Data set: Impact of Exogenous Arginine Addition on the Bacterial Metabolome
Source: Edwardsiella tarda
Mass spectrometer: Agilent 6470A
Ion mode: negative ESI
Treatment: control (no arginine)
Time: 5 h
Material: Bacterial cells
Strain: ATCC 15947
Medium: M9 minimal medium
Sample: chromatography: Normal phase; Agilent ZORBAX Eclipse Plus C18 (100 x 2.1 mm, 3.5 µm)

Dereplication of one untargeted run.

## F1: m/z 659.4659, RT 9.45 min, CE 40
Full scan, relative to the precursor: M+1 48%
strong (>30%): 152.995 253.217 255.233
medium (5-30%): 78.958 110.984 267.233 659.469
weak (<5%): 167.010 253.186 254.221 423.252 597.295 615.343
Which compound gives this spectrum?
[M-H]- of PA 16:0_17:1, C36H69O8P (rule-based lipid annotation).
Fragment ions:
659.469: C36H68O8P- precursor
267.233: C17H31O2-
255.233: C16H31O2-
253.217: C16H29O2-
167.010: C4H8O5P-
152.995: C3H6O5P-
110.984: CH4O4P-
78.958: O3P-

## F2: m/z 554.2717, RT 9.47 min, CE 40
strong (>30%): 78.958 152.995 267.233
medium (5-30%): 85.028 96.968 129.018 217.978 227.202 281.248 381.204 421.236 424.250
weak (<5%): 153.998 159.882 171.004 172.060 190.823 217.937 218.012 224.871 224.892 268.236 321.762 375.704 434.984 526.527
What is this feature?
Likely formula C24H46NO11P ([M-H]-, ion C24H45NO11P-). Likely class: Glycerophospholipids.
Fragment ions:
421.236: C23H36NO4P-•
381.204: C17H34O7P- loss of C7H11NO4
281.248: C18H33O2-
267.233: C17H31O2-
152.995: C3H6O5P-
129.018: C5H5O4-
96.968: H2O4P-
85.028: C4H5O2-
78.958: O3P-

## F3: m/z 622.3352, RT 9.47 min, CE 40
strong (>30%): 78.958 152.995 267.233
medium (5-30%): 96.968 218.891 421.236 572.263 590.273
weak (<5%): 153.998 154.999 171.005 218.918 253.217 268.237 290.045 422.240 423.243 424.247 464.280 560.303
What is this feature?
Likely formula C29H54NO11P ([M-H]-, ion C29H53NO11P-).
Fragment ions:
424.247: C26H34NO4- loss of C3H19O7P
267.233: C17H31O2-
152.995: C3H6O5P-
96.968: H2O4P-
78.958: O3P-

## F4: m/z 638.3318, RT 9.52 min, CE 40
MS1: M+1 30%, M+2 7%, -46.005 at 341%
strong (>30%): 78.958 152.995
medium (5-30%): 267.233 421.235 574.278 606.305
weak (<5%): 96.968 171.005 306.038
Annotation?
Composition C29H53NO12P-; not identified further. Likely class: Glycerophospholipids. This ion alone may not settle the call.
Fragment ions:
574.278: C27H45NO10P- loss of C2H8O2
421.235: C20H38O7P-
267.233: C17H31O2-
152.995: C3H6O5P-
96.968: H2O4P-
78.958: O3P-

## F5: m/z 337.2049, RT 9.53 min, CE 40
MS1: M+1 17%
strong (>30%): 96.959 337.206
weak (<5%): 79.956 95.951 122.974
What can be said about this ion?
Composition C16H33O5S-; not identified further. Likely class: Organic sulfuric acids and derivatives.
Fragment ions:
337.206: C16H33O5S- precursor
96.959: HO4S-

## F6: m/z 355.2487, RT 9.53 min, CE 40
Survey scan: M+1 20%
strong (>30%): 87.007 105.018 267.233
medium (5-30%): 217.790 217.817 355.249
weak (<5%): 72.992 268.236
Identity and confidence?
Composition C20H35O5-; not identified further.
Fragment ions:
355.249: C20H35O5- precursor
267.233: C17H31O2- loss of C3H4O3
105.018: C3H5O4-
87.007: C3H3O3-
72.992: C2HO3-

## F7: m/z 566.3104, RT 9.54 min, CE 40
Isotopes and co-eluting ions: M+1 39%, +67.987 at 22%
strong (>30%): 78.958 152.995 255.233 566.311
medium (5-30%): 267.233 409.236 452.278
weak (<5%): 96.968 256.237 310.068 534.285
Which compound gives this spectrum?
Likely formula C26H50NO10P ([M-H]-, ion C26H49NO10P-). Likely class: Glycerophospholipids.
Fragment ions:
566.311: C26H49NO10P- precursor
452.278: C21H43NO7P- loss of C5H6O3
255.233: C16H31O2-
152.995: C3H6O5P-
96.968: H2O4P-
78.958: O3P-

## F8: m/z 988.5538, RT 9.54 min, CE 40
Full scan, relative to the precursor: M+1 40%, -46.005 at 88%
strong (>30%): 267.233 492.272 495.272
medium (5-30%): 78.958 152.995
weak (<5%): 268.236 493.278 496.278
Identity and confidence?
Composition C53H83NO14P-; not identified further.
Fragment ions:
267.233: C17H31O2-
152.995: C3H6O5P-
78.958: O3P-

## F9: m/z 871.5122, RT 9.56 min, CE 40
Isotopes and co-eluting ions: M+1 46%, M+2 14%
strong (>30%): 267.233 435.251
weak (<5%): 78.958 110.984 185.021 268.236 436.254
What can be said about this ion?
Composition C42H81O14P2-; not identified further. Likely class: Glycerophospholipids. This ion alone may not settle the call.
Fragment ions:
267.233: C17H31O2-

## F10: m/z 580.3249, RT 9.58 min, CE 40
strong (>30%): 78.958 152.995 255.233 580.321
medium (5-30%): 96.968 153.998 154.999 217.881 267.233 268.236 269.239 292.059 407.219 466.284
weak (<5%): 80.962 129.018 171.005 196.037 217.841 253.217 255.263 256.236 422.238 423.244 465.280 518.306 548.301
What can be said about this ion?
Likely formula C27H52NO10P ([M-H]-, ion C27H51NO10P-). Likely class: Glycerophospholipids.
Fragment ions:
580.321: C27H51NO10P- precursor
407.219: C19H36O7P- loss of C8H15NO3
267.233: C17H31O2-
255.233: C16H31O2-
253.217: C16H29O2-
152.995: C3H6O5P-
96.968: H2O4P-
78.958: O3P-

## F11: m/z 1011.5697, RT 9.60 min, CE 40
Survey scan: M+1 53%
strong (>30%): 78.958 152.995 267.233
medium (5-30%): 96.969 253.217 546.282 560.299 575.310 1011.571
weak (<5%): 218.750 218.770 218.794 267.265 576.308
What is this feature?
Unknown.

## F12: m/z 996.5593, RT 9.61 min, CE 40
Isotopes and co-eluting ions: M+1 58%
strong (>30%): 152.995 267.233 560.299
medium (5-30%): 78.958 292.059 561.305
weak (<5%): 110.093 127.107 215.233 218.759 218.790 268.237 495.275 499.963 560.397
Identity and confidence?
No annotation.
